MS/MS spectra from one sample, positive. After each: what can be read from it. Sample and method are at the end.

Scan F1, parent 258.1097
(45.034, 3)
(51.941, 4)
(57.034, 3)
(60.081, 6) C3H10N+
(70.959, 4)
(86.097, 12) C5H12N+
(104.107, 100) C5H14NO+
(116.107, 4)
(124.999, 46) C2H6O4P+
(135.866, 3)
(137.884, 3)
(139.006, 4)
(144.063, 3)
(164.869, 5)
(166.059, 3)
(170.989, 4)
(180.862, 3)
(184.074, 14)
(184.861, 3)
(212.979, 3)
(226.018, 3)
(258.109, 3) C8H21NO6P+ precursor
ID: The ion is C8H21NO6P+. Class: Glycerophospholipids. This ion alone may not settle the call.

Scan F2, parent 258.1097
(45.035, 3)
(58.064, 3)
(60.080, 5) C3H10N+
(70.066, 3)
(71.073, 2)
(86.058, 2)
(86.096, 15) C5H12N+
(92.993, 2)
(104.107, 100) C5H14NO+
(124.999, 18) C2H6O4P+
(154.160, 3)
(157.073, 2)
(166.061, 6)
(181.197, 2)
(184.073, 12) C5H15NO4P+ (C3H6O2 lost)
(258.108, 3) C8H21NO6P+ precursor
ID: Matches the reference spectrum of Glycero-3-phosphocholine. Formula C8H20NO6P, ion [M+H]+, structure C[N+](C)(C)CCOP(=O)([O-])OCC(O)CO. Class: Lipids and lipid-like molecules / Glycerophospholipids.

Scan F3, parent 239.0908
(43.018, 19) C2H3O+
(55.019, 14)
(57.072, 7)
(67.055, 9) C5H7+
(70.065, 10)
(77.038, 7) C6H5+
(84.079, 9)
(93.072, 11)
(97.068, 7)
(105.070, 7) C8H9+
(107.086, 8) C8H11+
(111.078, 7)
(130.026, 9)
(133.064, 8) C9H9O+
(139.086, 7)
(159.114, 8)
(165.049, 13)
(175.071, 12)
(179.070, 52) C10H11O3+ (C2H4O2 lost)
(193.085, 100) C11H13O3+ (CH2O2 lost)
(221.078, 8)
(221.150, 8)
ID: The ion is C12H15O5+.

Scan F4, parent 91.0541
(41.039, 14) C3H5+ (C4H2 lost)
(44.980, 2)
(51.022, 13) C4H3+ (C3H4 lost)
(55.934, 2)
(62.962, 5)
(62.983, 6)
(63.023, 24) C5H3+ (C2H4 lost)
(65.039, 100) C5H5+ (C2H2 lost)
(65.070, 3)
(65.084, 4)
(72.935, 14)
(81.935, 7)
(91.053, 32) C7H7+ precursor
ID: The ion is C7H7+.

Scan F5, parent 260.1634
(43.054, 10) C3H7+
(44.050, 13)
(56.051, 29)
(60.045, 9) C2H6NO+
(72.080, 46) C4H10N+
(74.060, 23) C3H8NO+
(86.096, 24) C5H12N+
(98.096, 25) C6H12N+
(109.063, 11)
(116.107, 100) C6H14NO+
(120.079, 18)
(127.053, 10) C10H7+
(129.069, 9) C10H9+
(143.085, 12) C11H11+
(155.085, 27) C12H11+
(157.063, 24)
(165.068, 10)
(168.061, 9)
(183.081, 29) C13H11O+ (C3H11NO lost)
(215.141, 15)
(218.116, 10)
(260.162, 54) C16H22NO2+ precursor
ID: C16H22NO2+; most likely C16H21NO2 as [M+H]+. No structure assigned. Class: Naphthalenes.

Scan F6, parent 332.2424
(57.071, 16)
(60.081, 49) C3H10N+
(74.096, 23) C4H12N+
(85.029, 87) C4H5O2+
(86.097, 14) C5H12N+
(98.094, 13)
(103.042, 20) C7H5N+•
(107.085, 10) C8H11+
(135.116, 46) C10H15+
(137.095, 11) C9H13O+
(153.125, 13)
(154.131, 15)
(219.868, 11)
(241.127, 14)
(254.076, 12)
(255.158, 16) C14H23O4+ (C3H11NO lost)
(268.089, 14)
(286.106, 45)
(287.111, 9)
(314.101, 100)
(315.123, 9)
(332.243, 45) C17H34NO5+ precursor
ID: acylcarnitine; CAR 10:0;O; C17H33NO5; [M+H]+.

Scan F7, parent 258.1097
(60.081, 4) C3H10N+
(71.072, 5)
(84.089, 3)
(86.096, 28) C5H12N+
(96.934, 2)
(98.984, 3) H4O4P+
(100.964, 5)
(103.056, 2)
(104.107, 100) C5H14NO+
(108.087, 3)
(111.890, 3)
(119.876, 5)
(125.000, 19) C2H6O4P+
(136.081, 3)
(143.086, 2)
(143.105, 2)
(156.011, 3)
(166.062, 10) C5H13NO3P+ (C3H8O3 lost)
(184.073, 16) C5H15NO4P+ (C3H6O2 lost)
(212.855, 4)
(258.106, 5)
ID: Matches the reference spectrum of Glycero-3-phosphocholine. Formula C8H20NO6P, ion [M+H]+, structure C[N+](C)(C)CCOP(=O)([O-])OCC(O)CO. (Lipids and lipid-like molecules > Glycerophospholipids).

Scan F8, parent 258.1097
(60.081, 2) C3H10N+
(71.073, 2)
(86.096, 12) C5H12N+
(89.080, 2)
(104.060, 3)
(104.107, 100) C5H14NO+
(105.109, 4)
(124.998, 25)
(144.866, 2)
(164.873, 4)
(166.063, 9) C5H13NO3P+ (C3H8O3 lost)
(184.072, 15)
(184.858, 3)
(188.947, 2)
(230.146, 2)
(240.100, 2)
ID: Putatively Glycero-3-phosphocholine (C8H20NO6P, [M+H]+): C[N+](C)(C)CCOP(=O)([O-])OCC(O)CO.

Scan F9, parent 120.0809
(42.034, 5) C2H4N+ (C6H6 lost)
(51.022, 5) C4H3+ (C4H7N lost)
(53.040, 9)
(55.935, 26)
(58.063, 2)
(59.074, 4)
(65.038, 12) C5H5+ (C3H5N lost)
(77.039, 59) C6H5+ (C2H5N lost)
(78.041, 4)
(79.055, 2)
(86.940, 2)
(91.053, 20)
(92.048, 2)
(93.070, 8) C7H9+ (HCN lost)
(103.054, 100) C8H7+ (NH3 lost)
(120.084, 12)
ID: The ion is C8H10N+.

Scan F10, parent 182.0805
(54.985, 12)
(55.936, 14)
(70.997, 13)
(77.037, 8)
(85.065, 7) C5H9O+ (C4H3NO2 lost)
(91.057, 18)
(93.068, 13)
(93.973, 6)
(98.033, 9)
(107.015, 11)
(108.045, 7) C6H6NO+ (C3H6O2 lost)
(108.057, 7)
(108.080, 19) C7H10N+ (C2H2O3 lost)
(110.035, 11) C6H6O2+•
(122.060, 5) C7H8NO+ (C2H4O2 lost)
(123.080, 6) C8H11O+ (CHNO2 lost)
(136.045, 6)
(136.075, 100) C8H10NO+ (CH2O2 lost)
(147.077, 12)
(148.074, 7)
(166.071, 6)
(167.034, 5)
ID: C9H12NO3+; most likely C9H11NO3 as [M+H]+. No structure assigned.
Possible structures for C9H11NO3 [M+H]+ (probability): 3-Hydroxyphenylalanine, NC(Cc1cccc(O)c1)C(=O)O 0.10 | 3-oxo-1,2,3a,4,7,7a-hexahydroisoindole-1-carboxylic acid, O=C1NC(C(=O)O)C2CC=CCC12 0.05 | not listed 0.85

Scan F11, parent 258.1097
(60.082, 9) C3H10N+
(67.935, 4)
(86.097, 19) C5H12N+
(96.937, 3)
(104.107, 100) C5H14NO+
(109.064, 3)
(124.999, 29) C2H6O4P+
(164.871, 2)
(166.062, 7) C5H13NO3P+ (C3H8O3 lost)
(181.022, 3)
(184.861, 2)
(186.905, 2)
ID: Level 2: Glycero-3-phosphocholine | C8H20NO6P | [M+H]+ | C[N+](C)(C)CCOP(=O)([O-])OCC(O)CO. Compound class: Lipids and lipid-like molecules > Glycerophospholipids.

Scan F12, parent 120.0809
(42.034, 11) C2H4N+ (C6H6 lost)
(55.935, 28)
(59.074, 9)
(59.929, 8)
(65.040, 11)
(66.040, 4)
(67.028, 6)
(69.935, 9)
(77.038, 55) C6H5+ (C2H5N lost)
(78.932, 11)
(91.054, 57) C7H7+ (CH3N lost)
(93.070, 6) C7H9+ (HCN lost)
(102.045, 6)
(103.054, 100) C8H7+ (NH3 lost)
(120.080, 25) C8H10N+ precursor
ID: The ion is C8H10N+.

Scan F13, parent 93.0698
(44.992, 4)
(48.960, 10)
(51.023, 61) C4H3+ (C3H6 lost)
(60.987, 34)
(62.983, 15)
(77.039, 100) C6H5+ (CH4 lost)
(77.077, 2)
(91.054, 18)
ID: The ion is C7H9+.

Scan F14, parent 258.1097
(60.082, 6)
(72.081, 3)
(86.098, 12)
(104.107, 100) C5H14NO+
(113.961, 2)
(116.104, 3)
(119.872, 2)
(124.999, 20) C2H6O4P+
(139.111, 4)
(164.868, 3)
(166.062, 4)
(180.866, 5)
(184.070, 8)
(212.105, 2)
(231.100, 2)
ID: Putatively Glycero-3-phosphocholine (C8H21NO6P, [M]+): C[N+](C)(C)CCOP(=O)(O)OCC(O)CO.

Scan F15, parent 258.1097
(57.034, 4)
(60.082, 3)
(84.938, 3)
(86.097, 20) C5H12N+
(98.983, 2)
(104.107, 100) C5H14NO+
(124.999, 29) C2H6O4P+
(128.961, 2)
(135.871, 3)
(145.980, 3)
(164.872, 12)
(166.062, 3) C5H13NO3P+ (C3H8O3 lost)
(174.053, 4)
(184.072, 10) C5H15NO4P+ (C3H6O2 lost)
ID: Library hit: Glycero-3-phosphocholine; C8H20NO6P; [M+H]+; C[N+](C)(C)CCOP(=O)([O-])OCC(O)CO. Class: Lipids and lipid-like molecules / Glycerophospholipids.

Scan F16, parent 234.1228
(43.055, 8) C3H7+
(55.055, 12) C4H7+
(68.035, 6)
(69.069, 6)
(81.045, 25) C4H5N2+
(94.052, 100) C5H6N2+•
(95.059, 26) C5H7N2+
(108.055, 12) C5H6N3+
(110.071, 21) C5H8N3+
(110.097, 11) C7H12N+
(120.055, 24) C6H6N3+
(133.064, 7) C9H9O+
(134.071, 21) C7H8N3+
(135.077, 7)
(136.048, 7)
(160.084, 10)
(161.093, 14)
(174.102, 8) C10H12N3+ (C2H4O2 lost)
(189.097, 6)
(190.134, 64) C11H16N3+ (CO2 lost)
(205.080, 6)
(234.121, 10) C12H16N3O2+ precursor
ID: C12H16N3O2+; most likely C12H15N3O2 as [M+H]+. No structure assigned.

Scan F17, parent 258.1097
(44.020, 3)
(57.034, 3)
(60.081, 14) C3H10N+
(86.097, 16) C5H12N+
(98.986, 3)
(104.107, 100) C5H14NO+
(105.109, 7)
(107.086, 4)
(123.116, 3)
(125.000, 32) C2H6O4P+
(126.127, 5)
(135.868, 3)
(151.991, 4)
(164.109, 5)
(164.874, 2)
(166.061, 3)
(170.092, 3)
(184.072, 11) C5H15NO4P+ (C3H6O2 lost)
(184.863, 6)
(191.065, 2)
(240.100, 2)
(258.111, 7) C8H21NO6P+ precursor
ID: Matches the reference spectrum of Glycero-3-phosphocholine. Formula C8H20NO6P, ion [M+H]+, structure C[N+](C)(C)CCOP(=O)([O-])OCC(O)CO. Class: Lipids and lipid-like molecules > Glycerophospholipids.

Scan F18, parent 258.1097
(45.034, 4) C2H5O+
(58.066, 3)
(60.081, 3) C3H10N+
(67.934, 3)
(75.044, 5)
(86.096, 24) C5H12N+
(93.071, 2)
(98.984, 3) H4O4P+
(104.106, 100) C5H14NO+
(111.867, 3)
(115.075, 3)
(121.030, 3)
(123.117, 3)
(125.000, 24) C2H6O4P+
(129.967, 2)
(139.025, 3)
(139.995, 4)
(164.871, 3)
(166.062, 5) C5H13NO3P+ (C3H8O3 lost)
(184.072, 12) C5H15NO4P+ (C3H6O2 lost)
(190.081, 2)
(258.110, 3) C8H21NO6P+ precursor
ID: Level 2: Glycero-3-phosphocholine | C8H20NO6P | [M+H]+ | C[N+](C)(C)CCOP(=O)([O-])OCC(O)CO.

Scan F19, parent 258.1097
(45.033, 2) C2H5O+
(60.081, 9) C3H10N+
(62.059, 3)
(69.069, 4)
(71.073, 2)
(72.080, 3)
(86.096, 20) C5H12N+
(98.987, 4)
(104.106, 100) C5H14NO+
(124.953, 3)
(125.000, 24) C2H6O4P+
(140.909, 2)
(143.856, 2)
(150.089, 3)
(164.871, 5)
(166.060, 4)
(184.071, 24)
(243.073, 2)
ID: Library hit: Glycero-3-phosphocholine; C8H20NO6P; [M+H]+; C[N+](C)(C)CCOP(=O)([O-])OCC(O)CO.

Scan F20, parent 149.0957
(41.039, 37) C3H5+
(43.019, 21)
(55.054, 26) C4H7+ (C6H6O lost)
(56.943, 8)
(61.928, 7)
(62.982, 17)
(65.039, 100) C5H5+ (C5H8O lost)
(70.945, 12)
(72.987, 35)
(77.038, 46) C6H5+ (C4H8O lost)
(79.056, 61)
(81.068, 6)
(91.054, 46) C7H7+ (C3H6O lost)
(93.034, 47) C6H5O+ (C4H8 lost)
(95.086, 13) C7H11+ (C3H2O lost)
(98.928, 16)
(104.061, 40) C8H8+•
(105.070, 65) C8H9+ (C2H4O lost)
(106.004, 7)
(107.049, 12) C7H7O+ (C3H6 lost)
(114.959, 11)
(121.026, 44)
ID: The ion is C10H13O+.

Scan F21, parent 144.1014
(42.034, 5) C2H4N+
(43.041, 5)
(43.055, 5) C3H7+
(44.050, 5) C2H6N+
(51.940, 21)
(55.935, 51)
(56.943, 7)
(57.935, 9)
(58.065, 15) C3H8N+ (C4H6O2 lost)
(58.942, 12)
(58.996, 4)
(59.073, 26)
(67.934, 4)
(72.985, 5)
(83.930, 26)
(84.081, 100) C5H10N+ (C2H4O2 lost)
(85.028, 8) C4H5O2+ (C3H9N lost)
(98.096, 7) C6H12N+ (CH2O2 lost)
(98.961, 5)
(116.049, 15)
(129.076, 6)
(144.100, 16)
ID: The ion is C7H14NO2+. May be an in-source fragment.

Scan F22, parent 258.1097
(60.081, 7) C3H10N+
(69.070, 2)
(86.097, 22) C5H12N+
(102.053, 3)
(104.107, 100) C5H14NO+
(124.999, 13) C2H6O4P+
(130.064, 4)
(135.869, 2)
(138.886, 2)
(142.064, 2)
(159.079, 2)
(184.073, 7) C5H15NO4P+ (C3H6O2 lost)
(185.997, 2)
(213.126, 6)
(215.142, 4)
ID: Putatively Glycero-3-phosphocholine (C8H21NO6P, [M]+): C[N+](C)(C)CCOP(=O)(O)OCC(O)CO.

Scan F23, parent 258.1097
(45.035, 4)
(58.069, 5)
(60.081, 12) C3H10N+
(86.096, 33) C5H12N+
(98.981, 2)
(102.931, 3)
(104.107, 100) C5H14NO+
(118.062, 5)
(124.999, 32) C2H6O4P+
(140.055, 2)
(173.090, 4)
(184.070, 10)
(184.865, 3)
(202.870, 4)
(210.866, 2)
(240.098, 5)
(258.107, 4) C8H21NO6P+ precursor
ID: Glycero-3-phosphocholine, C8H21NO6P, [M]+, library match (level 2). SMILES C[N+](C)(C)CCOP(=O)(O)OCC(O)CO.

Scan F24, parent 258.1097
(45.034, 6) C2H5O+
(51.939, 3)
(58.065, 3)
(60.081, 9) C3H10N+
(79.055, 2)
(81.070, 6)
(86.098, 22)
(104.107, 100) C5H14NO+
(125.000, 25) C2H6O4P+
(137.883, 2)
(158.102, 2)
(166.061, 6) C5H13NO3P+ (C3H8O3 lost)
(166.919, 3)
(168.866, 3)
(180.869, 3)
(180.931, 3)
(184.073, 14) C5H15NO4P+ (C3H6O2 lost)
(198.092, 4)
(198.872, 2)
(200.149, 4)
(202.119, 2)
ID: Glycero-3-phosphocholine, C8H20NO6P, [M+H]+, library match (level 2). SMILES C[N+](C)(C)CCOP(=O)([O-])OCC(O)CO.

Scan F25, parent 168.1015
(77.037, 4)
(79.056, 6)
(91.054, 29) C7H7+ (C2H7NO2 lost)
(93.070, 70) C7H9+ (C2H5NO2 lost)
(94.040, 10)
(95.070, 3)
(97.065, 6) C6H9O+ (C3H5NO lost)
(109.063, 3)
(120.080, 100) C8H10N+ (CH4O2 lost)
(122.102, 4)
(123.890, 4)
(150.091, 66) C9H12NO+ (H2O lost)
(153.066, 6)
ID: The ion is C9H14NO2+. Class: Pyridines and derivatives.

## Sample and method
Organism or sample type: Homo sapiens
Mass spectrometer: 6545 Q-TOF LC/MS
Dataset: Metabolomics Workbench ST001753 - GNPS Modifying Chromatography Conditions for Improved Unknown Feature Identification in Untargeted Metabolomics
Tags: GNPS
